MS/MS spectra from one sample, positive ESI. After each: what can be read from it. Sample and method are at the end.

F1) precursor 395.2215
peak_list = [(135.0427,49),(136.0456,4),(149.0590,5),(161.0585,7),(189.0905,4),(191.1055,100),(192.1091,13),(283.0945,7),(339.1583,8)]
C25H31O4+; most likely C25H30O4 as [M+H]+. No structure assigned. RT 6.1 min.
Annotated peaks: m/z 135.0427 C8H7O2+; m/z 149.0590 C9H9O2+; m/z 161.0585 C10H9O2+; m/z 191.1055 C12H15O2+; m/z 283.0945 C17H15O4+ (C8H16 lost); m/z 339.1583 C21H23O4+ (C4H8 lost)

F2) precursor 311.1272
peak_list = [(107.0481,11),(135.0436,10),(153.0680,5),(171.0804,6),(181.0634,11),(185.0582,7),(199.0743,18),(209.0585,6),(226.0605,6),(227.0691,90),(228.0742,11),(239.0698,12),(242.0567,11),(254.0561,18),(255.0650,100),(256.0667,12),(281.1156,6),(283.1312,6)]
C19H19O4+; most likely C19H18O4 as [M+H]+. No structure assigned. RT 6.1 min.
Annotated peaks: m/z 107.0481 C7H7O+; m/z 135.0436 C8H7O2+ (C11H12O2 lost); m/z 153.0680 C12H9+ (C7H10O4 lost); m/z 171.0804 C12H11O+ (C7H8O3 lost); m/z 181.0634 C13H9O+ (C6H10O3 lost); m/z 185.0582 C12H9O2+ (C7H10O2 lost); m/z 199.0743 C13H11O2+ (C6H8O2 lost); m/z 209.0585 C14H9O2+ (C5H10O2 lost); m/z 227.0691 C14H11O3+ (C5H8O lost); m/z 239.0698 C15H11O3+ (C4H8O lost); m/z 255.0650 C15H11O4+ (C4H8 lost); m/z 281.1156 C18H17O3+ (CH2O lost); m/z 283.1312 C18H19O3+ (CO lost)

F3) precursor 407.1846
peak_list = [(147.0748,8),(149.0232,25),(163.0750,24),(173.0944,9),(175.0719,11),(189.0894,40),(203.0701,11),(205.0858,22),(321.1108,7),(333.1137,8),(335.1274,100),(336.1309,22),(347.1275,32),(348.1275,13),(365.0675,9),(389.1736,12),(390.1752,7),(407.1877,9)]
The ion is C25H27O5+. RT 6.1 min.
Annotated peaks: m/z 149.0232 C8H5O3+; m/z 163.0750 C10H11O2+; m/z 173.0944 C12H13O+; m/z 189.0894 C12H13O2+; m/z 203.0701 C12H11O3+; m/z 205.0858 C12H13O3+; m/z 321.1108 C20H17O4+ (C5H10O lost); m/z 335.1274 C21H19O4+ (C4H8O lost); m/z 347.1275 C22H19O4+ (C3H8O lost); m/z 389.1736 C25H25O4+ (H2O lost)

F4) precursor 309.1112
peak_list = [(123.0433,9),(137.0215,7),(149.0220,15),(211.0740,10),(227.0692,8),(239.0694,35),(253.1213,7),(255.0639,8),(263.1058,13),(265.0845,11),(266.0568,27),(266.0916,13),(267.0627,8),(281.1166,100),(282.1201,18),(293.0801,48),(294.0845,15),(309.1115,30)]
C19H17O4+; most likely C19H16O4 as [M+H]+. No structure assigned. RT 6.2 min.
Annotated peaks: m/z 123.0433 C7H7O2+ (C12H10O2 lost); m/z 137.0215 C7H5O3+ (C12H12O lost); m/z 149.0220 C8H5O3+ (C11H12O lost); m/z 211.0740 C14H11O2+ (C5H6O2 lost); m/z 227.0692 C14H11O3+ (C5H6O lost); m/z 239.0694 C15H11O3+ (C4H6O lost); m/z 253.1213 C17H17O2+ (C2O2 lost); m/z 255.0639 C15H11O4+ (C4H6 lost); m/z 263.1058 C18H15O2+ (CH2O2 lost); m/z 265.0845 C17H13O3+ (C2H4O lost); m/z 281.1166 C18H17O3+ (CO lost); m/z 293.0801 C18H13O4+ (CH4 lost); m/z 309.1115 C19H17O4+ precursor
Structure candidates for C19H16O4 [M+H]+, most likely first: 4-(7,7-dimethylfuro[2,3-f]chromen-2-yl)benzene-1,3-diol, CC1(C)C=Cc2c(ccc3cc(-c4ccc(O)cc4O)oc23)O1, p=8%; 5-(7,7-dimethylfuro[2,3-f]chromen-2-yl)benzene-1,3-diol, CC1(C)C=Cc2c(ccc3cc(-c4cc(O)cc(O)c4)oc23)O1, p=6%; none of these, p=86%

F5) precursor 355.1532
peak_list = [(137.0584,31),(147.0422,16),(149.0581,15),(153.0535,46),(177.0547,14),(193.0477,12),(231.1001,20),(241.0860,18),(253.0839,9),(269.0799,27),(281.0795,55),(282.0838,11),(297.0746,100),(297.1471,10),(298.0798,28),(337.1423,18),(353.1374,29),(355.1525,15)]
The ion is C21H23O5+. RT 6.2 min.
Annotated peaks: m/z 137.0584 C8H9O2+; m/z 147.0422 C9H7O2+; m/z 149.0581 C9H9O2+; m/z 153.0535 C8H9O3+; m/z 177.0547 C10H9O3+ (C11H14O2 lost); m/z 193.0477 C10H9O4+ (C11H14O lost); m/z 231.1001 C14H15O3+ (C7H8O2 lost); m/z 241.0860 C15H13O3+ (C6H10O2 lost); m/z 253.0839 C16H13O3+ (C5H10O2 lost); m/z 269.0799 C16H13O4+ (C5H10O lost); m/z 281.0795 C17H13O4+ (C4H10O lost); m/z 297.0746 C17H13O5+ (C4H10 lost); m/z 297.1471 C19H21O3+ (C2H2O2 lost); m/z 337.1423 C21H21O4+ (H2O lost); m/z 355.1525 C21H23O5+ precursor

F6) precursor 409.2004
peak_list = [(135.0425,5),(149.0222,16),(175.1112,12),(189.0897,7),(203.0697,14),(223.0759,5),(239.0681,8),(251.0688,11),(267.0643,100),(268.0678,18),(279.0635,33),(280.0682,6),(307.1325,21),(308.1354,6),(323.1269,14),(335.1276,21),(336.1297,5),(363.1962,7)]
The ion is C25H29O5+. RT 6.3 min.
Annotated peaks: m/z 135.0425 C8H7O2+; m/z 149.0222 C8H5O3+; m/z 175.1112 C12H15O+; m/z 189.0897 C12H13O2+; m/z 203.0697 C12H11O3+; m/z 239.0681 C15H11O3+ (C10H18O2 lost); m/z 251.0688 C16H11O3+ (C9H18O2 lost); m/z 267.0643 C16H11O4+ (C9H18O lost); m/z 279.0635 C17H11O4+ (C8H18O lost); m/z 307.1325 C20H19O3+ (C5H10O2 lost); m/z 323.1269 C20H19O4+ (C5H10O lost); m/z 335.1276 C21H19O4+ (C4H10O lost)

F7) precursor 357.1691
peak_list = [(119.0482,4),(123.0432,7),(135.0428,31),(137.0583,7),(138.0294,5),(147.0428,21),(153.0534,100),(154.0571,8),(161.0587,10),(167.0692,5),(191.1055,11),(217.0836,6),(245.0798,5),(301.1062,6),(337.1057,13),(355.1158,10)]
C21H25O5+; most likely C21H24O5 as [M+H]+. No structure assigned. Likely class: Isoflavonoids. RT 6.3 min.
Annotated peaks: m/z 123.0432 C7H7O2+; m/z 135.0428 C8H7O2+; m/z 137.0583 C8H9O2+; m/z 147.0428 C9H7O2+; m/z 153.0534 C8H9O3+; m/z 161.0587 C10H9O2+ (C11H16O3 lost); m/z 167.0692 C9H11O3+ (C12H14O2 lost); m/z 191.1055 C12H15O2+ (C9H10O3 lost); m/z 217.0836 C13H13O3+ (C8H12O2 lost); m/z 245.0798 C14H13O4+ (C7H12O lost); m/z 301.1062 C17H17O5+ (C4H8 lost)

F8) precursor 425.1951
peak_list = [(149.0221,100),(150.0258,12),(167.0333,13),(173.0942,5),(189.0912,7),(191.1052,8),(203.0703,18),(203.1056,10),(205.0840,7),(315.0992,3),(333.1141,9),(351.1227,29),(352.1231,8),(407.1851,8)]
C25H29O6+; most likely C25H28O6 as [M+H]+. No structure assigned. RT 6.4 min.
Annotated peaks: m/z 149.0221 C8H5O3+; m/z 167.0333 C8H7O4+; m/z 173.0942 C12H13O+; m/z 191.1052 C12H15O2+; m/z 203.0703 C12H11O3+; m/z 203.1056 C13H15O2+; m/z 205.0840 C12H13O3+; m/z 351.1227 C21H19O5+ (C4H10O lost); m/z 407.1851 C25H27O5+ (H2O lost)

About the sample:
Source given for the study: food metagenome
Mass spectrometer: maXis
Sample: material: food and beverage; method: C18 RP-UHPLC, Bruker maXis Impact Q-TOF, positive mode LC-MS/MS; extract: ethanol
Study: Global Foodomics dataset 3500
